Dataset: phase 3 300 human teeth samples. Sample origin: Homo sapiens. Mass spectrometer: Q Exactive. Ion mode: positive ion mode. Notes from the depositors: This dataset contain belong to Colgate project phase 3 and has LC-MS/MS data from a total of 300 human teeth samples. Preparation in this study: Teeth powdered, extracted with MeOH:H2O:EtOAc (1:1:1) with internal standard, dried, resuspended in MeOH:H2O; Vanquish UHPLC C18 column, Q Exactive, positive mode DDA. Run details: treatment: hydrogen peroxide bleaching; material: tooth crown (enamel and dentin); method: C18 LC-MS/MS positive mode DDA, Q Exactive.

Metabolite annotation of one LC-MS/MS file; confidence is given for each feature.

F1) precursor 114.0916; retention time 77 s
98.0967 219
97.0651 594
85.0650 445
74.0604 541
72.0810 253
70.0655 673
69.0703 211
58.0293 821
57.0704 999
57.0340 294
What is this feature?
Ion formula C6H12NO+; adduct and structure open. Possibly formed in the source. Confidence 1.00.
Peaks:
  97.0651 C6H9O+
  85.0650 C5H9O+
  74.0604 C3H8NO+
  72.0810 C4H10N+
  70.0655 C4H8N+
  69.0703 C5H9+
  58.0293 C2H4NO+
  57.0704 C4H9+
  57.0340 C3H5O+

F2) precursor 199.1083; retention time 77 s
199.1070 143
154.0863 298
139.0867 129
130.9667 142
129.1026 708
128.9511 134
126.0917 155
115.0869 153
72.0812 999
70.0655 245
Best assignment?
Ion formula C9H15N2O3+; adduct and structure open. Likely class: Carboxylic acids and derivatives. Confidence 1.00.
Peaks:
  199.1070 C9H15N2O3+ (precursor)
  154.0863 C8H12NO2+
  139.0867 C7H11N2O+
  129.1026 C6H13N2O+
  126.0917 C7H12NO+
  115.0869 C5H11N2O+
  72.0812 C4H10N+
  70.0655 C4H8N+

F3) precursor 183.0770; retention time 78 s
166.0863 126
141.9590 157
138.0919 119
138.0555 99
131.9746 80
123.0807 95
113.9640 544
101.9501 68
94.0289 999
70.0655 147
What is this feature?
Likely formula C8H10N2O3 ([M+H]+, ion C8H11N2O3+). Likely class: Carboxylic acids and derivatives. Confidence 0.93.
Possible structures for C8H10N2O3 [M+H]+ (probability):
  2-(1H-pyrrole-2-carbonylamino)propanoic acid, CC(NC(=O)c1ccc[nH]1)C(=O)O: 0.14
  something else: 0.86
Peaks:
  138.0555 C7H8NO2+
  94.0289 C5H4NO+
  70.0655 C4H8N+

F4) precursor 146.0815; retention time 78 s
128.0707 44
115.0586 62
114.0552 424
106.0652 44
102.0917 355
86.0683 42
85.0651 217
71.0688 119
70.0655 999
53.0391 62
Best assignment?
Ion formula C6H12NO3+; adduct and structure open. Confidence 1.00.
Peaks:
  128.0707 C6H10NO2+
  114.0552 C5H8NO2+
  102.0917 C5H12NO+
  85.0651 C5H9O+
  70.0655 C4H8N+
  53.0391 C4H5+

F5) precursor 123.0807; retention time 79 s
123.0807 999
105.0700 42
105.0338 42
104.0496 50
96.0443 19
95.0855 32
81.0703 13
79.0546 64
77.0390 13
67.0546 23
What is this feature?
Likely formula C8H10O ([M+H]+, ion C8H11O+). Confidence 0.99.
Possible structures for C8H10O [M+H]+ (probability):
  2,6-Xylenol, Cc1cccc(C)c1O: 0.09
  2,4-dimethylphenol, Cc1ccc(O)c(C)c1: 0.03
  2-Phenylethanol, OCCc1ccccc1: 0.03
  something else: 0.85
Peaks:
  123.0807 C8H11O+ (precursor)
  105.0700 C8H9+
  95.0855 C7H11+
  81.0703 C6H9+
  79.0546 C6H7+
  77.0390 C6H5+
  67.0546 C5H7+

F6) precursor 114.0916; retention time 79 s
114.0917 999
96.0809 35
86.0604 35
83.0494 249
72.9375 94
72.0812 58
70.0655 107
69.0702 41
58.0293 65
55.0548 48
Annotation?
Ion formula C6H12NO+; adduct and structure open. Possibly formed in the source. Confidence 1.00.
Peaks:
  114.0917 C6H12NO+ (precursor)
  96.0809 C6H10N+
  86.0604 C4H8NO+
  83.0494 C5H7O+
  72.0812 C4H10N+
  70.0655 C4H8N+
  69.0702 C5H9+
  58.0293 C2H4NO+
  55.0548 C4H7+

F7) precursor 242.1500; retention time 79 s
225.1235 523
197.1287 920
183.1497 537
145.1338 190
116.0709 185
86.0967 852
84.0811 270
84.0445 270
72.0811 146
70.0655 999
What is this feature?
Ion formula probably C11H20N3O3+. This ion alone may not settle the call. Confidence 0.85.
Peaks:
  225.1235 C11H17N2O3+
  197.1287 C10H17N2O2+
  183.1497 C10H19N2O+
  145.1338 C7H17N2O+
  116.0709 C5H10NO2+
  86.0967 C5H12N+
  84.0811 C5H10N+
  84.0445 C4H6NO+
  72.0811 C4H10N+
  70.0655 C4H8N+

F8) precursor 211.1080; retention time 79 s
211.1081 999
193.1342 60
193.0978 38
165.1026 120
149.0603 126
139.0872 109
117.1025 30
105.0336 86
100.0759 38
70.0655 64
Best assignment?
Likely formula C10H14N2O3 ([M+H]+, ion C10H15N2O3+). Confidence 0.76.
Possible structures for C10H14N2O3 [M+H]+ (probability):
  Cyclic-Pro-hyp, O=C1C2CC(O)CN2C(=O)C2CCCN12: 0.04
  3-methyl-2-(1H-pyrrole-2-carbonylamino)butanoic acid, CC(C)C(NC(=O)c1ccc[nH]1)C(=O)O: 0.04
  Pelopurin A, O=C1C2CCCN2C(=O)C2(O)CCCN12: 0.03
  something else: 0.89
Peaks:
  211.1081 C10H15N2O3+ (precursor)
  193.0978 C10H13N2O2+
  165.1026 C9H13N2O+
  149.0603 C9H9O2+
  139.0872 C7H11N2O+
  105.0336 C7H5O+
  100.0759 C5H10NO+
  70.0655 C4H8N+

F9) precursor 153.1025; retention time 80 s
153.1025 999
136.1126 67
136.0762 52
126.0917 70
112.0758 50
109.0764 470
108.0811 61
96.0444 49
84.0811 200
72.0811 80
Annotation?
Ion formula C8H13N2O+; adduct and structure open. Confidence 0.99.
Peaks:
  153.1025 C8H13N2O+ (precursor)
  136.0762 C8H10NO+
  126.0917 C7H12NO+
  112.0758 C6H10NO+
  109.0764 C6H9N2+
  108.0811 C7H10N+
  96.0444 C5H6NO+
  84.0811 C5H10N+
  72.0811 C4H10N+

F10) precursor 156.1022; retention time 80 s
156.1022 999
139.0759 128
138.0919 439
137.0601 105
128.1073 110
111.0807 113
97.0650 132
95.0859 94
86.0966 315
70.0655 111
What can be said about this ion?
Ion formula C8H14NO2+; adduct and structure open. Confidence 1.00.
Peaks:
  156.1022 C8H14NO2+ (precursor)
  139.0759 C8H11O2+
  138.0919 C8H12NO+
  128.1073 C7H14NO+
  111.0807 C7H11O+
  97.0650 C6H9O+
  95.0859 C7H11+
  86.0966 C5H12N+
  70.0655 C4H8N+

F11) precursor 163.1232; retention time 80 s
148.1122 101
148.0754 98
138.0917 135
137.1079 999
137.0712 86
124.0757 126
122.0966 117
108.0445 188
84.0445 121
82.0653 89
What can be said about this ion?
Ion formula C10H15N2+; adduct and structure open. Confidence 0.96.
Peaks:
  137.1079 C8H13N2+
  122.0966 C8H12N+
  82.0653 C5H8N+

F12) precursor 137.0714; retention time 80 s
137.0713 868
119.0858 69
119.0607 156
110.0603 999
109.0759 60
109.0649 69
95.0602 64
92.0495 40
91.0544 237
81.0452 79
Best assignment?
Ion formula C7H9N2O+; adduct and structure open. Confidence 1.00.
Peaks:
  137.0713 C7H9N2O+ (precursor)
  119.0607 C7H7N2+
  110.0603 C6H8NO+
  109.0759 C6H9N2+
  95.0602 C5H7N2+
  92.0495 C6H6N+
  81.0452 C4H5N2+

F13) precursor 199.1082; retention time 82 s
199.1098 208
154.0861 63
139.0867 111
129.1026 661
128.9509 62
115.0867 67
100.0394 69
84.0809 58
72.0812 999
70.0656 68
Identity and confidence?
Ion formula C9H15N2O3+; adduct and structure open. Likely class: Carboxylic acids and derivatives. Confidence 1.00.
Peaks:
  199.1098 C9H15N2O3+ (precursor)
  154.0861 C8H12NO2+
  139.0867 C7H11N2O+
  129.1026 C6H13N2O+
  115.0867 C5H11N2O+
  100.0394 C4H6NO2+
  84.0809 C5H10N+
  72.0812 C4H10N+
  70.0656 C4H8N+

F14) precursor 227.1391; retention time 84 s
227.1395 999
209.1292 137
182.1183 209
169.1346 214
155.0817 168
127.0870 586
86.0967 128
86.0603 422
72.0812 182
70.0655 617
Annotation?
Likely formula C11H18N2O3 ([M+H]+, ion C11H19N2O3+). Likely class: Carboxylic acids and derivatives. Confidence 0.91.
Peaks:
  227.1395 C11H19N2O3+ (precursor)
  209.1292 C11H17N2O2+
  182.1183 C10H16NO2+
  169.1346 C9H17N2O+
  155.0817 C7H11N2O2+
  127.0870 C6H11N2O+
  86.0967 C5H12N+
  86.0603 C4H8NO+
  72.0812 C4H10N+
  70.0655 C4H8N+

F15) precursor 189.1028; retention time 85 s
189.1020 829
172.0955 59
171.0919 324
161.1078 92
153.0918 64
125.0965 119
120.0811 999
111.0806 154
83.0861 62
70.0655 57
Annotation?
Ion formula C11H13N2O+; adduct and structure open. Confidence 0.96.
Peaks:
  189.1020 C11H13N2O+ (precursor)
  171.0919 C11H11N2+
  161.1078 C10H13N2+
  120.0811 C8H10N+
  111.0806 C7H11O+
  70.0655 C4H8N+

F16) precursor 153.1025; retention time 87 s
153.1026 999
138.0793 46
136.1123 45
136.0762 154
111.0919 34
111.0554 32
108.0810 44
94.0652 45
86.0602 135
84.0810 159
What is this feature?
Ion formula C8H13N2O+; adduct and structure open. Confidence 1.00.
Peaks:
  153.1026 C8H13N2O+ (precursor)
  138.0793 C7H10N2O+•
  136.0762 C8H10NO+
  111.0919 C6H11N2+
  111.0554 C5H7N2O+
  108.0810 C7H10N+
  94.0652 C6H8N+
  86.0602 C4H8NO+
  84.0810 C5H10N+

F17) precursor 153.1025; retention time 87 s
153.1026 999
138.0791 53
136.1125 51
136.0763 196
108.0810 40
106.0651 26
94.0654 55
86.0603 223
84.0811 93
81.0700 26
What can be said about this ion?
Ion formula C8H13N2O+; adduct and structure open. Confidence 0.99.
Peaks:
  153.1026 C8H13N2O+ (precursor)
  136.0763 C8H10NO+
  108.0810 C7H10N+
  106.0651 C7H8N+
  94.0654 C6H8N+
  86.0603 C4H8NO+
  84.0811 C5H10N+
  81.0700 C6H9+

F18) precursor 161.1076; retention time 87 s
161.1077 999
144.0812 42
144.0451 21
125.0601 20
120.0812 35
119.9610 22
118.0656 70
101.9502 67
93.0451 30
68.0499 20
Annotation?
Ion formula C10H13N2+; adduct and structure open. Confidence 0.97.
Peaks:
  161.1077 C10H13N2+ (precursor)
  144.0812 C10H10N+
  120.0812 C8H10N+
  118.0656 C8H8N+
  93.0451 C5H5N2+
  68.0499 C4H6N+

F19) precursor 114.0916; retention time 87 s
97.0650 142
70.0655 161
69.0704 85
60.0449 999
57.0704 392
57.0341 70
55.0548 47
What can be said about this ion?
Ion formula C6H12NO+; adduct and structure open. Confidence 1.00.
Peaks:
  97.0650 C6H9O+
  70.0655 C4H8N+
  69.0704 C5H9+
  60.0449 C2H6NO+
  57.0704 C4H9+
  57.0341 C3H5O+
  55.0548 C4H7+

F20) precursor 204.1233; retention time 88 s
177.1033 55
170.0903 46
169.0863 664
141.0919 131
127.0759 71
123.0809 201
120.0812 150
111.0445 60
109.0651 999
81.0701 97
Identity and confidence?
Likely formula C9H14O4 ([M+NH4]+, ion C9H18NO4+). Likely class: Lactones. Confidence 0.97.
Possible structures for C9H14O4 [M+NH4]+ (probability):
  3-(2,2-dimethyl-5-oxooxolan-3-yl)propanoic acid, CC1(C)OC(=O)CC1CCC(=O)O: 0.06
  3-hydroxy-5,5-dimethyl-3-(2-oxopropyl)oxolan-2-one, CC(=O)CC1(O)CC(C)(C)OC1=O: 0.04
  something else: 0.90
Peaks:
  169.0863 C9H13O3+
  141.0919 C8H13O2+
  127.0759 C7H11O2+
  123.0809 C8H11O+
  111.0445 C6H7O2+
  109.0651 C7H9O+
  81.0701 C6H9+

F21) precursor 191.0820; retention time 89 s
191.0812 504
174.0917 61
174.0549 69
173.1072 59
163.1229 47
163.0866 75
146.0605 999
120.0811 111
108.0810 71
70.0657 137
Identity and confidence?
Ion formula C10H11N2O2+; adduct and structure open. Confidence 1.00.
Peaks:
  191.0812 C10H11N2O2+ (precursor)
  174.0549 C10H8NO2+
  163.0866 C9H11N2O+
  146.0605 C9H8NO+
  120.0811 C8H10N+
  108.0810 C7H10N+
  70.0657 C4H8N+

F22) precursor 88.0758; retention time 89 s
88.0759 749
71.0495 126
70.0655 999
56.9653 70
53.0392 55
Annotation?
Ion formula C4H10NO+; adduct and structure open. Confidence 1.00.
Peaks:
  88.0759 C4H10NO+ (precursor)
  71.0495 C4H7O+
  70.0655 C4H8N+
  53.0392 C4H5+

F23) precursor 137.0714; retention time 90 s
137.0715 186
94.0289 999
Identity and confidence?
Ion formula C7H9N2O+; adduct and structure open. Confidence 0.98.
Peaks:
  137.0715 C7H9N2O+ (precursor)
  94.0289 C5H4NO+

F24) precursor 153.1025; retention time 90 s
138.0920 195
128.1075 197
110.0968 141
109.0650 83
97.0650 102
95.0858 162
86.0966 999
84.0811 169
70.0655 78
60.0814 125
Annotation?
Ion formula C8H13N2O+; adduct and structure open. Confidence 0.98.
Peaks:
  110.0968 C7H12N+
  109.0650 C7H9O+
  97.0650 C6H9O+
  95.0858 C7H11+
  86.0966 C5H12N+
  84.0811 C5H10N+
  70.0655 C4H8N+
  60.0814 C3H10N+

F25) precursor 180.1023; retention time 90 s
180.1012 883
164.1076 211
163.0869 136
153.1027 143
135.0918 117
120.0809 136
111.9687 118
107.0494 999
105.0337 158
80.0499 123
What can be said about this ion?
Ion formula C10H14NO2+; adduct and structure open. Confidence 1.00.
Peaks:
  180.1012 C10H14NO2+ (precursor)
  120.0809 C8H10N+
  107.0494 C7H7O+
  105.0337 C7H5O+
  80.0499 C5H6N+

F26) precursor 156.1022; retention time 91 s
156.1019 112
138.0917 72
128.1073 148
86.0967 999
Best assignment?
Ion formula C8H14NO2+; adduct and structure open. Confidence 1.00.
Peaks:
  156.1019 C8H14NO2+ (precursor)
  138.0917 C8H12NO+
  128.1073 C7H14NO+
  86.0967 C5H12N+

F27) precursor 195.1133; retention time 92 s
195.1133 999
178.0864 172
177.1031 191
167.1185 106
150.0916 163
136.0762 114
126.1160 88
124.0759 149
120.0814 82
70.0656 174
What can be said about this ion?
Ion formula C10H15N2O2+; adduct and structure open. Confidence 0.95.
Peaks:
  195.1133 C10H15N2O2+ (precursor)
  178.0864 C10H12NO2+
  177.1031 C10H13N2O+
  167.1185 C9H15N2O+
  150.0916 C9H12NO+
  136.0762 C8H10NO+
  124.0759 C7H10NO+
  120.0814 C8H10N+
  70.0656 C4H8N+

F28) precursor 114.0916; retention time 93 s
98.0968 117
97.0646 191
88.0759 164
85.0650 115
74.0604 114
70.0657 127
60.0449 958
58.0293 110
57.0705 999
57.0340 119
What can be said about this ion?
Ion formula C6H12NO+; adduct and structure open. Confidence 1.00.
Peaks:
  97.0646 C6H9O+
  88.0759 C4H10NO+
  85.0650 C5H9O+
  74.0604 C3H8NO+
  70.0657 C4H8N+
  60.0449 C2H6NO+
  58.0293 C2H4NO+
  57.0705 C4H9+
  57.0340 C3H5O+

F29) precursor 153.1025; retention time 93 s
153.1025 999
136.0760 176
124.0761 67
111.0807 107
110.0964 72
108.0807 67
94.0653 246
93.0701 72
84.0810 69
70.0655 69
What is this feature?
Ion formula C8H13N2O+; adduct and structure open. Confidence 1.00.
Peaks:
  153.1025 C8H13N2O+ (precursor)
  136.0760 C8H10NO+
  124.0761 C7H10NO+
  111.0807 C7H11O+
  110.0964 C7H12N+
  108.0807 C7H10N+
  94.0653 C6H8N+
  93.0701 C7H9+
  84.0810 C5H10N+
  70.0655 C4H8N+

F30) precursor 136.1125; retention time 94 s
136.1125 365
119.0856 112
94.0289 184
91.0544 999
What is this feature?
Ion formula C9H14N+; adduct and structure open. Likely class: Benzene and substituted derivatives. Confidence 1.00.
Peaks:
  136.1125 C9H14N+ (precursor)
  119.0856 C9H11+
  91.0544 C7H7+

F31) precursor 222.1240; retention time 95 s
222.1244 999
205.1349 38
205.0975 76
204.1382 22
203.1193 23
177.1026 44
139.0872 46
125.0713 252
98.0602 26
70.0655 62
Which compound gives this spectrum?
Ion formula C11H16N3O2+; adduct and structure open. Confidence 1.00.
Peaks:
  222.1244 C11H16N3O2+ (precursor)
  205.0975 C11H13N2O2+
  177.1026 C10H13N2O+
  139.0872 C7H11N2O+
  125.0713 C6H9N2O+
  98.0602 C5H8NO+
  70.0655 C4H8N+

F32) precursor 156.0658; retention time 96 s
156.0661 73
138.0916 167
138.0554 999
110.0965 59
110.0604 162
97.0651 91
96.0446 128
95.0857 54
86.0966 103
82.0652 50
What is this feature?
Likely formula C7H9NO3 ([M+H]+, ion C7H10NO3+). Confidence 0.95.
Possible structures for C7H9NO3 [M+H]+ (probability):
  3-(5-oxo-1,2-dihydropyrrol-4-yl)propanoic acid, O=C(O)CCC1=CCNC1=O: 0.21
  3-(5-methyl-1,3-oxazol-4-yl)propanoic acid, Cc1ocnc1CCC(=O)O: 0.05
  something else: 0.74
Peaks:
  156.0661 C7H10NO3+ (precursor)
  138.0554 C7H8NO2+
  110.0604 C6H8NO+
  97.0651 C6H9O+
  96.0446 C5H6NO+
  82.0652 C5H8N+

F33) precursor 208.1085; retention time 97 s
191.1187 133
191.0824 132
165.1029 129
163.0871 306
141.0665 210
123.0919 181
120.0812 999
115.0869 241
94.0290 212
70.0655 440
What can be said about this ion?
Ion formula C10H14N3O2+; adduct and structure open. Confidence 0.99.
Peaks:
  191.0824 C10H11N2O2+
  165.1029 C9H13N2O+
  163.0871 C9H11N2O+
  141.0665 C6H9N2O2+
  123.0919 C7H11N2+
  120.0812 C8H10N+
  115.0869 C5H11N2O+
  94.0290 C5H4NO+
  70.0655 C4H8N+

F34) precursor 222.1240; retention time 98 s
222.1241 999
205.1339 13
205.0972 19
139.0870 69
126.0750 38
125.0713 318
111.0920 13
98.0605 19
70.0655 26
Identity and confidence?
Ion formula C11H16N3O2+; adduct and structure open. Confidence 0.99.
Peaks:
  222.1241 C11H16N3O2+ (precursor)
  205.0972 C11H13N2O2+
  139.0870 C7H11N2O+
  125.0713 C6H9N2O+
  111.0920 C6H11N2+
  98.0605 C5H8NO+
  70.0655 C4H8N+

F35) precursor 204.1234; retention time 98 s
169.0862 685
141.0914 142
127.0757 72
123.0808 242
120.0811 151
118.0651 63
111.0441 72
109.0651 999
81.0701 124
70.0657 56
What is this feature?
Likely formula C9H14O4 ([M+NH4]+, ion C9H18NO4+). Likely class: Lactones. Confidence 0.96.
Possible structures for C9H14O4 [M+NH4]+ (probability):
  3-(2,2-dimethyl-5-oxooxolan-3-yl)propanoic acid, CC1(C)OC(=O)CC1CCC(=O)O: 0.06
  3-hydroxy-5,5-dimethyl-3-(2-oxopropyl)oxolan-2-one, CC(=O)CC1(O)CC(C)(C)OC1=O: 0.04
  something else: 0.90
Peaks:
  169.0862 C9H13O3+
  141.0914 C8H13O2+
  127.0757 C7H11O2+
  123.0808 C8H11O+
  111.0441 C6H7O2+
  109.0651 C7H9O+
  81.0701 C6H9+

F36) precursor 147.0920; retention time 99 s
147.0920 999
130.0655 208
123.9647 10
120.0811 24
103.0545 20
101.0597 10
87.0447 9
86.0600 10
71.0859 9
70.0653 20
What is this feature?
Ion formula C9H11N2+; adduct and structure open. Confidence 1.00.
Peaks:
  147.0920 C9H11N2+ (precursor)
  130.0655 C9H8N+
  120.0811 C8H10N+
  103.0545 C8H7+
  70.0653 C4H8N+

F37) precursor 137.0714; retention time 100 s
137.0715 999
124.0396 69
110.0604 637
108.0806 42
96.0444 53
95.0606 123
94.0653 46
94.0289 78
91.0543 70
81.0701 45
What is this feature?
Ion formula C7H9N2O+; adduct and structure open. Confidence 0.98.
Peaks:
  137.0715 C7H9N2O+ (precursor)
  110.0604 C6H8NO+
  96.0444 C5H6NO+
  95.0606 C5H7N2+
  94.0653 C6H8N+
  94.0289 C5H4NO+
  81.0701 C6H9+

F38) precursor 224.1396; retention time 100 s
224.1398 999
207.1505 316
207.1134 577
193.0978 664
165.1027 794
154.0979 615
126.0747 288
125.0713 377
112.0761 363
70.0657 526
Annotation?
Ion formula C11H18N3O2+; adduct and structure open. Confidence 0.95.
Peaks:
  224.1398 C11H18N3O2+ (precursor)
  207.1134 C11H15N2O2+
  193.0978 C10H13N2O2+
  165.1027 C9H13N2O+
  154.0979 C7H12N3O+
  125.0713 C6H9N2O+
  112.0761 C6H10NO+
  70.0657 C4H8N+
